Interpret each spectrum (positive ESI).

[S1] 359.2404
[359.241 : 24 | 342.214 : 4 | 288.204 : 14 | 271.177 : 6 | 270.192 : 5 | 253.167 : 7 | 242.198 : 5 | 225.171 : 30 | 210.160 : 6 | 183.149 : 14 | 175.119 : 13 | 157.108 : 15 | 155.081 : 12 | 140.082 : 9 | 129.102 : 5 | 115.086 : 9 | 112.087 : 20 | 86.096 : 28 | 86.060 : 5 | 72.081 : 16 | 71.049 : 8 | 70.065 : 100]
Ion C15H31N6O4+, likely [M+H]+ of C15H30N6O4; structure open. Class: Polypeptides. Estimated probability 0.97. Eluted at 1.3 min.
Possible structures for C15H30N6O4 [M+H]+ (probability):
  0.16 Arg-Leu-Ala, CC(C)CC(NC(=O)C(N)CCCN=C(N)N)C(=O)NC(C)C(=O)O
  0.09 Arg-Ile-Ala, CCC(C)C(NC(=O)C(N)CCCN=C(N)N)C(=O)NC(C)C(=O)O
  0.75 something else
Fragment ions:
  m/z 359.241 C15H31N6O4+ precursor
  m/z 342.214 C15H28N5O4+ loss of NH3
  m/z 288.204 C12H26N5O3+ loss of C3H5NO
  m/z 271.177 C12H23N4O3+ loss of C3H8N2O
  m/z 270.192 C12H24N5O2+ loss of C3H7NO2
  m/z 253.167 C12H21N4O2+ loss of C3H10N2O2
  m/z 242.198 C11H24N5O+ loss of C4H7NO3
  m/z 225.171 C11H21N4O+ loss of C4H10N2O3
  m/z 210.160 C11H20N3O+ loss of C4H11N3O3
  m/z 183.149 C10H19N2O+ loss of C5H12N4O3
  m/z 175.119 C6H15N4O2+ loss of C9H16N2O2
  m/z 157.108 C6H13N4O+
  m/z 155.081 C7H11N2O2+
  m/z 140.082 C6H10N3O+
  m/z 129.102 C6H13N2O+
  m/z 115.086 C5H11N2O+
  m/z 112.087 C5H10N3+
  m/z 86.096 C5H12N+
  m/z 86.060 C4H8NO+
  m/z 72.081 C4H10N+
  m/z 71.049 C4H7O+
  m/z 70.065 C4H8N+

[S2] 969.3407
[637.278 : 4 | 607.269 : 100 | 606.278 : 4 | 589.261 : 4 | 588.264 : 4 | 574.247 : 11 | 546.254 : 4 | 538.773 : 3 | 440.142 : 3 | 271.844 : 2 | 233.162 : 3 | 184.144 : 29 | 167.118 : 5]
Unknown. Eluted at 1.3 min.

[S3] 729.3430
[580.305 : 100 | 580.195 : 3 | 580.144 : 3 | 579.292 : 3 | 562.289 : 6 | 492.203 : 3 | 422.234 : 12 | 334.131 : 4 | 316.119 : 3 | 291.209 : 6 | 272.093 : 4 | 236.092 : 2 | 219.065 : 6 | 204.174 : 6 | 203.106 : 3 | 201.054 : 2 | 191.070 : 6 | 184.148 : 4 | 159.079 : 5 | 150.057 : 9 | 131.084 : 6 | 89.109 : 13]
No annotation. Eluted at 1.2 min.

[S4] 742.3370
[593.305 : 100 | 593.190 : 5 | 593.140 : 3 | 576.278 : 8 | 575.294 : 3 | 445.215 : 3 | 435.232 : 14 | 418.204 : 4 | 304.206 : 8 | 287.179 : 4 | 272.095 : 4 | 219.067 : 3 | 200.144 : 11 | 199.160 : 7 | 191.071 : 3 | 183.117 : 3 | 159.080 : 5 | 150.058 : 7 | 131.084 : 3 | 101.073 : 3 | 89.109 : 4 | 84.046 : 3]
C39H45FN7O7+ fits the precursor and fragments; [M+H]+ of C39H44FN7O7. Structure not assigned. Eluted at 1.2 min.
Fragment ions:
  m/z 593.305 C35H38FN6O2+ loss of C4H7NO5
  m/z 304.206 C22H26N+
  m/z 199.160 C11H20FN2+
  m/z 159.080 C11H11O+

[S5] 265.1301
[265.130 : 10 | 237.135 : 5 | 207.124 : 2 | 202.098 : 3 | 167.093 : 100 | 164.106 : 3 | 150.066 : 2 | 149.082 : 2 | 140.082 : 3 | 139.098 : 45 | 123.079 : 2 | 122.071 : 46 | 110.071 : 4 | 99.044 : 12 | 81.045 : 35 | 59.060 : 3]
Ion C12H17N4O3+, likely [M+H]+ of C12H16N4O3; structure open. Estimated probability 0.74. Eluted at 1.4 min.
Fragment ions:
  m/z 265.130 C12H17N4O3+ precursor
  m/z 237.135 C11H17N4O2+ loss of CO
  m/z 167.093 C7H11N4O+ loss of C5H6O2
  m/z 139.098 C6H11N4+ loss of C6H6O3
  m/z 122.071 C6H8N3+ loss of C6H9NO3
  m/z 110.071 C5H8N3+ loss of C7H9NO3
  m/z 99.044 C5H7O2+ loss of C7H10N4O
  m/z 81.045 C4H5N2+ loss of C8H12N2O3

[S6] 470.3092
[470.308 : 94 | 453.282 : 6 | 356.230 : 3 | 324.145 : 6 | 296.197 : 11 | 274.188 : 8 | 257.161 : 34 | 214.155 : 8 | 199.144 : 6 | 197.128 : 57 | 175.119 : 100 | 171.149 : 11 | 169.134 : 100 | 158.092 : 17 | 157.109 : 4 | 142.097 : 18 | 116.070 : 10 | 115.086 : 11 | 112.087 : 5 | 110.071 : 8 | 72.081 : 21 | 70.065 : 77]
Ion C21H40N7O5+, likely [M+H]+ of C21H39N7O5; structure open. Class: Polypeptides. Estimated probability 0.98. Eluted at 1.4 min.
Possible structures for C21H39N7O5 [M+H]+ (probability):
  0.10 CC(C)C(NC(=O)C1CCCN1)C(=O)NC(C(=O)NC(CCCNC(=N)N)C(=O)O)C(C)C (in silico)
  0.90 something else
Fragment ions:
  m/z 470.308 C21H40N7O5+ precursor
  m/z 453.282 C21H37N6O5+ loss of NH3
  m/z 296.197 C15H26N3O3+ loss of C6H14N4O2
  m/z 274.188 C11H24N5O3+ loss of C10H16N2O2
  m/z 257.161 C11H21N4O3+
  m/z 214.155 C10H20N3O2+
  m/z 199.144 C10H19N2O2+
  m/z 197.128 C10H17N2O2+
  m/z 175.119 C6H15N4O2+
  m/z 171.149 C9H19N2O+
  m/z 169.134 C9H17N2O+
  m/z 158.092 C6H12N3O2+
  m/z 142.097 C6H12N3O+
  m/z 116.070 C5H10NO2+
  m/z 115.086 C5H11N2O+
  m/z 112.087 C5H10N3+
  m/z 110.071 C5H8N3+
  m/z 72.081 C4H10N+
  m/z 70.065 C4H8N+

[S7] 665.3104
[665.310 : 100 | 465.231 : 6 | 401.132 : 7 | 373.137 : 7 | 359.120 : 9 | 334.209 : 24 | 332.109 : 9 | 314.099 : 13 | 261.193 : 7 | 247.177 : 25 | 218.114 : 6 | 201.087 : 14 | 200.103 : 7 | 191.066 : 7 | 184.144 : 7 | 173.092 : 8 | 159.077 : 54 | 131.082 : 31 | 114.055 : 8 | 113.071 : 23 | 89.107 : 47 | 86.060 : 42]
Ion C25H45N8O13+, likely [M+H]+ of C25H44N8O13; structure open. Estimated probability 0.98. Eluted at 1.2 min.
Fragment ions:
  m/z 665.310 C25H45N8O13+ precursor
  m/z 334.209 C13H28N5O5+
  m/z 261.193 C11H25N4O3+
  m/z 247.177 C10H23N4O3+
  m/z 218.114 C8H16N3O4+
  m/z 201.087 C8H13N2O4+
  m/z 200.103 C8H14N3O3+
  m/z 191.066 C6H11N2O5+
  m/z 184.144 C9H18N3O+
  m/z 173.092 C7H13N2O3+
  m/z 159.077 C6H11N2O3+
  m/z 131.082 C5H11N2O2+
  m/z 114.055 C5H8NO2+
  m/z 113.071 C5H9N2O+
  m/z 89.107 C4H13N2+
  m/z 86.060 C4H8NO+

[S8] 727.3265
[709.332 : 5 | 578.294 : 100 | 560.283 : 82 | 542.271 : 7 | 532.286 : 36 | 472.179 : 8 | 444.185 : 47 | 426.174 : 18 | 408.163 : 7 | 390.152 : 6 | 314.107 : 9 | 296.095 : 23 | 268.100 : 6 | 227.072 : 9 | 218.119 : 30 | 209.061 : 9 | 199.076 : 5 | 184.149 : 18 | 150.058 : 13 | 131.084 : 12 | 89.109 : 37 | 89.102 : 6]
No annotation. Eluted at 1.4 min.

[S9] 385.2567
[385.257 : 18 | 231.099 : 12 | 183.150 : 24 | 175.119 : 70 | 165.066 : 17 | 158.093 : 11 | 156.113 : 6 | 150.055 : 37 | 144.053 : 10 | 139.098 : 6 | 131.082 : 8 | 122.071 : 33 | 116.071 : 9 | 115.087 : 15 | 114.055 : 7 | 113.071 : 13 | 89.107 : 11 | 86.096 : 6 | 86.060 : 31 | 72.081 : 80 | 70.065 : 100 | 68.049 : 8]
Ion C17H33N6O4+, likely [M+H]+ of C17H32N6O4; structure open. Estimated probability 0.99. Eluted at 1.2 min.
Possible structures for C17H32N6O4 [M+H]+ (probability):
  0.06 Pro-Leu-Arg, CC(C)CC(NC(=O)C1CCCN1)C(=O)NC(CCCN=C(N)N)C(=O)O
  0.05 prolylisoleucylarginine, CCC(C)C(NC(=O)C1CCCN1)C(=O)NC(CCCN=C(N)N)C(=O)O
  0.89 something else
Fragment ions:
  m/z 385.257 C17H33N6O4+ precursor
  m/z 183.150 C10H19N2O+
  m/z 175.119 C6H15N4O2+
  m/z 165.066 C8H9N2O2+
  m/z 158.093 C6H12N3O2+
  m/z 156.113 C7H14N3O+
  m/z 150.055 C8H8NO2+
  m/z 139.098 C6H11N4+
  m/z 131.082 C5H11N2O2+
  m/z 122.071 C6H8N3+
  m/z 116.071 C5H10NO2+
  m/z 115.087 C5H11N2O+
  m/z 114.055 C5H8NO2+
  m/z 113.071 C5H9N2O+
  m/z 89.107 C4H13N2+
  m/z 86.096 C5H12N+
  m/z 86.060 C4H8NO+
  m/z 72.081 C4H10N+
  m/z 70.065 C4H8N+
  m/z 68.049 C4H6N+

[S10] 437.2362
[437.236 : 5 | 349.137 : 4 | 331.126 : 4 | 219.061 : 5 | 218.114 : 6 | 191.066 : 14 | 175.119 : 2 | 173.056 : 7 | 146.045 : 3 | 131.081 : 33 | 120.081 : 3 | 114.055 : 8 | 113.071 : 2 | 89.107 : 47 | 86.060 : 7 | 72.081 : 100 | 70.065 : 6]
Ion C16H33N6O8+, likely [M+H]+ of C16H32N6O8; structure open. Estimated probability 0.95. Eluted at 1.3 min.
Fragment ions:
  m/z 437.236 C16H33N6O8+ precursor
  m/z 219.061 C7H11N2O6+
  m/z 218.114 C8H16N3O4+
  m/z 191.066 C6H11N2O5+
  m/z 173.056 C6H9N2O4+
  m/z 131.081 C5H11N2O2+
  m/z 114.055 C5H8NO2+
  m/z 89.107 C4H13N2+
  m/z 86.060 C4H8NO+
  m/z 72.081 C4H10N+
  m/z 70.065 C4H8N+

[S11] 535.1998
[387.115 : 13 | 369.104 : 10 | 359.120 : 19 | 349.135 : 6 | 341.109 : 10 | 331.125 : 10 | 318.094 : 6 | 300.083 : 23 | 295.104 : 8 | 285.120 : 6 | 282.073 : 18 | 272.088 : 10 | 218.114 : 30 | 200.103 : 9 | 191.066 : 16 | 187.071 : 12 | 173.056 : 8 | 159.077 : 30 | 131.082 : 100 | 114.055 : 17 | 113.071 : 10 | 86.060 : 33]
Ion C19H31N6O12+, likely [M+H]+ of C19H30N6O12; structure open. Estimated probability 0.91. Eluted at 1.2 min.
Possible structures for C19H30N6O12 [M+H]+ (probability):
  0.16 O=CNC(CCCN(O)C=O)C(=O)NC(C(=O)NC(CO)C(=O)NC1CCCN(O)C1=O)C(O)C(=O)O (in silico)
  0.84 something else
Fragment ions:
  m/z 387.115 C14H19N4O9+ loss of C5H12N2O3
  m/z 369.104 C14H17N4O8+ loss of C5H14N2O4
  m/z 341.109 C13H17N4O7+ loss of C6H14N2O5
  m/z 331.125 C12H19N4O7+
  m/z 318.094 C11H16N3O8+
  m/z 300.083 C11H14N3O7+
  m/z 295.104 C12H15N4O5+
  m/z 285.120 C11H17N4O5+
  m/z 282.073 C11H12N3O6+
  m/z 272.088 C10H14N3O6+
  m/z 218.114 C8H16N3O4+
  m/z 200.103 C8H14N3O3+
  m/z 191.066 C6H11N2O5+
  m/z 187.071 C7H11N2O4+
  m/z 173.056 C6H9N2O4+
  m/z 159.077 C6H11N2O3+
  m/z 131.082 C5H11N2O2+
  m/z 114.055 C5H8NO2+
  m/z 113.071 C5H9N2O+
  m/z 86.060 C4H8NO+

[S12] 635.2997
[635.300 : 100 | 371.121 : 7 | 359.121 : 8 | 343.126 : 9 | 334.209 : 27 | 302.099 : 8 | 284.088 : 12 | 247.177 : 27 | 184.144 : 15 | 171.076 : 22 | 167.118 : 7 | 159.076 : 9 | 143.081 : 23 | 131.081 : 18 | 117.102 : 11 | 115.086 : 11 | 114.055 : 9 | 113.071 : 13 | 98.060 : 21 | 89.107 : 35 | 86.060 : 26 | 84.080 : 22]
Ion C24H43N8O12+, likely [M+H]+ of C24H42N8O12; structure open. Estimated probability 0.92. Eluted at 1.1 min.
Possible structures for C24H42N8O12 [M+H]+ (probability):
  0.16 NCCCCNC(=O)C(CCCN(O)C=O)NC(=O)C(CO)NC(=O)C(NC(=O)C(CCCNC=O)NC=O)C(O)C(=O)O (in silico)
  0.84 something else
Fragment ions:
  m/z 635.300 C24H43N8O12+ precursor
  m/z 371.121 C14H19N4O8+
  m/z 334.209 C13H28N5O5+
  m/z 284.088 C11H14N3O6+
  m/z 247.177 C10H23N4O3+
  m/z 184.144 C9H18N3O+
  m/z 171.076 C7H11N2O3+
  m/z 167.118 C9H15N2O+
  m/z 159.076 C6H11N2O3+
  m/z 143.081 C6H11N2O2+
  m/z 131.081 C5H11N2O2+
  m/z 117.102 C5H13N2O+
  m/z 115.086 C5H11N2O+
  m/z 114.055 C5H8NO2+
  m/z 113.071 C5H9N2O+
  m/z 98.060 C5H8NO+
  m/z 89.107 C4H13N2+
  m/z 86.060 C4H8NO+
  m/z 84.080 C5H10N+

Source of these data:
Sample origin: Burkholderia
MS platform: Orbitrap ID-X
Study design: Lasso peptide biosynthetic gene clusters were expressed in heterologous hosts (Burkholderia, Escherichia coli, Streptomyces coelicolor). Cultures were grown in different media and extracted with several methods, with empty-vector strains as controls.
Genotype: empty vector control
Method: Orbitrap ID-X LC-MS/MS
Extract: XAD resin
Title: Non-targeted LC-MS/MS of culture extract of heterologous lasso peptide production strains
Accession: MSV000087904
